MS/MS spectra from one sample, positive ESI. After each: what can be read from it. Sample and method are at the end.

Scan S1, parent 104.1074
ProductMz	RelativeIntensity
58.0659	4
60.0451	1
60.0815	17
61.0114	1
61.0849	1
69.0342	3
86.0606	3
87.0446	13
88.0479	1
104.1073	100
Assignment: Best structure, with high confidence: Choline, C[N+](C)(C)CCO (C5H14NO, [M]+). Likely class: Organonitrogen compounds. Eluted at 0.3 min.
Ranked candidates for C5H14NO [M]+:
Choline, C[N+](C)(C)CCO (0.95)
none of these (0.05)
Assigned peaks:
58.0659 C3H8N+ dimethyliminium
60.0451 C2H6NO+
60.0815 C3H10N+ protonated trimethylamine
104.1073 C5H14NO+ (precursor)

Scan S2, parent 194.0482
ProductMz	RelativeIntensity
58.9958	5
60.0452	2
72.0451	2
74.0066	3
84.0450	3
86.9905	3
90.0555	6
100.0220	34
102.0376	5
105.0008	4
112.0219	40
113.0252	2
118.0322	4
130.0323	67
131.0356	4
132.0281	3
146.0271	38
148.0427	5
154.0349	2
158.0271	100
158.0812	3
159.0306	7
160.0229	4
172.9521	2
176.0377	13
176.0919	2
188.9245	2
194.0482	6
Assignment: C6H12NO4S+; most likely C6H11NO4S as [M+H]+. No structure assigned. Eluted at 0.3 min.
Ranked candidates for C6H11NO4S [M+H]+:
2-(1,2-dihydroxyethyl)-1,3-thiazolidine-4-carboxylic acid, O=C(O)C1CSC(C(O)CO)N1 (0.15)
O=C(O)C1CSC(O)C(CO)N1 (in silico) (0.03)
none of these (0.82)
Assigned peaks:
58.9958 C2H3S+
90.0555 C3H8NO2+
100.0220 C4H6NS+
102.0376 C4H8NS+
105.0008 C3H5O2S+
112.0219 C5H6NS+
130.0323 C5H8NOS+
146.0271 C5H8NO2S+
148.0427 C5H10NO2S+
158.0271 C6H8NO2S+
176.0377 C6H10NO3S+
194.0482 C6H12NO4S+ (precursor)

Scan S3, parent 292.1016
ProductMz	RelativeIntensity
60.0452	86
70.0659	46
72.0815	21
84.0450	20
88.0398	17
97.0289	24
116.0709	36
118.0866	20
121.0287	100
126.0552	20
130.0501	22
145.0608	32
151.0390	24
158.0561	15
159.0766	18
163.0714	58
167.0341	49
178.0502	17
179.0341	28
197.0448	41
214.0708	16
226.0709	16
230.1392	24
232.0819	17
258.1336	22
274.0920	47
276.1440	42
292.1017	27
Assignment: Ion formula C11H18NO8+; adduct and structure open. Eluted at 0.3 min.
Assigned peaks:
60.0452 C2H6NO+
70.0659 C4H8N+
72.0815 C4H10N+
84.0450 C4H6NO+
88.0398 C3H6NO2+
97.0289 C5H5O2+
116.0709 C5H10NO2+
118.0866 C5H12NO2+
121.0287 C7H5O2+
126.0552 C6H8NO2+
130.0501 C5H8NO3+
151.0390 C8H7O3+
167.0341 C8H7O4+
178.0502 C9H8NO3+
179.0341 C9H7O4+
197.0448 C9H9O5+
214.0708 C9H12NO5+
226.0709 C10H12NO5+
232.0819 C9H14NO6+
274.0920 C11H16NO7+
292.1017 C11H18NO8+ (precursor)

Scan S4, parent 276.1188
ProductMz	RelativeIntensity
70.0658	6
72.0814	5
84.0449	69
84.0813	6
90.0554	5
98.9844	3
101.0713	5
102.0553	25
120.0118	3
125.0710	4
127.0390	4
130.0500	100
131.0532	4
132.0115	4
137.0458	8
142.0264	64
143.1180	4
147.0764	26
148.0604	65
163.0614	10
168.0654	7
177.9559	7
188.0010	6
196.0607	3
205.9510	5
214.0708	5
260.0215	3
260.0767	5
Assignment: Ion formula C10H18N3O6+; adduct and structure open. Likely class: Carboxylic acids and derivatives. Eluted at 0.3 min.
Assigned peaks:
70.0658 C4H8N+
72.0814 C4H10N+
84.0449 C4H6NO+
84.0813 C5H10N+
90.0554 C3H8NO2+
101.0713 C4H9N2O+
102.0553 C4H8NO2+
125.0710 C6H9N2O+
130.0500 C5H8NO3+
137.0458 C4H9O5+
142.0264 C6H6O4+•
143.1180 C7H15N2O+
147.0764 C5H11N2O3+
148.0604 C5H10NO4+
163.0614 C6H11O5+
168.0654 C8H10NO3+
214.0708 C9H12NO5+

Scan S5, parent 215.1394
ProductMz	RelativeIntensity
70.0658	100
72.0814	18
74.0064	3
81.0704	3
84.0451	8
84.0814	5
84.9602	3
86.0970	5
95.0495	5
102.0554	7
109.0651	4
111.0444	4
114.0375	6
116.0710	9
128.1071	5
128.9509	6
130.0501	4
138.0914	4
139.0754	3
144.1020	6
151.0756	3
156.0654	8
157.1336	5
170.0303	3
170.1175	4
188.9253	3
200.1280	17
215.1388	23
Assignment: C10H19N2O3+; most likely C10H18N2O3 as [M+H]+. No structure assigned. Likely class: Carboxylic acids and derivatives. Eluted at 0.4 min.
Ranked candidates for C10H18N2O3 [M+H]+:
H-Pro-Val-OH, CC(C)C(NC(=O)C1CCCN1)C(=O)O (0.48)
none of these (0.52)
Assigned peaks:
70.0658 C4H8N+
72.0814 C4H10N+
84.0451 C4H6NO+
84.0814 C5H10N+
86.0970 C5H12N+
95.0495 C6H7O+
102.0554 C4H8NO2+
111.0444 C6H7O2+
116.0710 C5H10NO2+
128.1071 C7H14NO+
130.0501 C5H8NO3+
144.1020 C7H14NO2+
156.0654 C7H10NO3+
157.1336 C8H17N2O+
215.1388 C10H19N2O3+ (precursor)

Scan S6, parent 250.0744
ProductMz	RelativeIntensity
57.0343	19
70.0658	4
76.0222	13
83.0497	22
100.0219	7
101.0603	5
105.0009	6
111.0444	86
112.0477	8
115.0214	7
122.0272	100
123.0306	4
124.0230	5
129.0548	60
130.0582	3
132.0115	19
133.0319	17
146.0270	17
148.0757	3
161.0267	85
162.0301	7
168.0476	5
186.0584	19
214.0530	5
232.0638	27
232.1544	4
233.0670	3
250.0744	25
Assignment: C9H16NO5S+; most likely C9H15NO5S as [M+H]+. No structure assigned. Likely class: Carboxylic acids and derivatives. Eluted at 0.4 min.
Ranked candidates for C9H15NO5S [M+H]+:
CCC(=O)CC(SCC(N)C(=O)O)C(=O)O (in silico) (0.12)
none of these (0.88)
Assigned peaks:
57.0343 C3H5O+
76.0222 C2H6NS+
83.0497 C5H7O+
100.0219 C4H6NS+
101.0603 C5H9O2+
105.0009 C3H5O2S+
111.0444 C6H7O2+
115.0214 C5H7OS+
122.0272 C3H8NO2S+
129.0548 C6H9O3+
132.0115 C4H6NO2S+
133.0319 C5H9O2S+
146.0270 C5H8NO2S+
161.0267 C6H9O3S+
168.0476 C8H10NOS+
186.0584 C8H12NO2S+
214.0530 C9H12NO3S+
232.0638 C9H14NO4S+
250.0744 C9H16NO5S+ (precursor)

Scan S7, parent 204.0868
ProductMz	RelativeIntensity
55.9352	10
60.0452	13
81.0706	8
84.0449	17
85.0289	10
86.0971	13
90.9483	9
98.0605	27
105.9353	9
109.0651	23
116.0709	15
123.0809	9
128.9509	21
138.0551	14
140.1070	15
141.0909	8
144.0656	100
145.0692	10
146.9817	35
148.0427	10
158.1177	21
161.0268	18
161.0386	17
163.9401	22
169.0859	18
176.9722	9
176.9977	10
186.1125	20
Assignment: C8H14NO5+; most likely C8H13NO5 as [M+H]+. No structure assigned. Likely class: Carboxylic acids and derivatives. Eluted at 0.5 min.
Ranked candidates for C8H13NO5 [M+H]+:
N2-Acetyl-aminoadipate, CC(=O)NC(CCCC(=O)O)C(=O)O (0.31)
none of these (0.69)
Assigned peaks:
60.0452 C2H6NO+
81.0706 C6H9+
84.0449 C4H6NO+
85.0289 C4H5O2+
86.0971 C5H12N+
98.0605 C5H8NO+
109.0651 C7H9O+
116.0709 C5H10NO2+
138.0551 C7H8NO2+
144.0656 C6H10NO3+

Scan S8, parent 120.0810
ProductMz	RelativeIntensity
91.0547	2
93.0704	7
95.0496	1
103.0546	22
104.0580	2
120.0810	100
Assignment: Ion formula C8H10N+; adduct and structure open. Eluted at 0.5 min.
Assigned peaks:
91.0547 C7H7+
93.0704 C7H9+
103.0546 C8H7+
120.0810 C8H10N+ (precursor)

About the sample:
Sample origin: Homo sapiens
MS platform: Q Exactive
Study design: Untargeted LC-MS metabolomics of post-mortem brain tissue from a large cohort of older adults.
Material: brain tissue
Study: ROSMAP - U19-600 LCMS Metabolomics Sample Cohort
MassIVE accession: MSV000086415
